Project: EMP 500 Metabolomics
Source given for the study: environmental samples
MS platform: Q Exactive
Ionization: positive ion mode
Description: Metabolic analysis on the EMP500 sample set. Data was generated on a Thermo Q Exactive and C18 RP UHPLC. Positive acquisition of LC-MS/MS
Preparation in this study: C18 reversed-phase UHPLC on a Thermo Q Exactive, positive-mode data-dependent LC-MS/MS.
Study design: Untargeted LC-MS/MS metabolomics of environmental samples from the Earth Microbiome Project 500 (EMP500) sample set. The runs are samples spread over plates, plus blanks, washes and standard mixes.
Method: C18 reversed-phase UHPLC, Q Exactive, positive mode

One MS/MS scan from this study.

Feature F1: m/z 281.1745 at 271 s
{"Mz": [57.070, 69.070, 81.070, 83.086, 93.070, 95.086, 97.102, 98.984, 107.085, 109.101, 119.086, 121.101, 123.117, 133.101, 135.117, 136.121, 137.096, 151.112, 179.107, 180.110, 245.227, 281.171], "I": [727, 49, 54, 32, 27, 49, 24, 42, 35, 47, 41, 24, 164, 50, 501, 32, 43, 22, 999, 51, 23, 118], "ann": ["C4H9+", "C5H9+", "C6H9+", "", "", "C7H11+", "", "", "", "C8H13+", "C9H11+", "", "C9H15+", "C10H13+", "C10H15+", "", "C9H13O+", "", "C11H15O2+", "", "", ""]}
Result: C16H25O4+; most likely C16H24O4 as [M+H]+. No structure assigned.
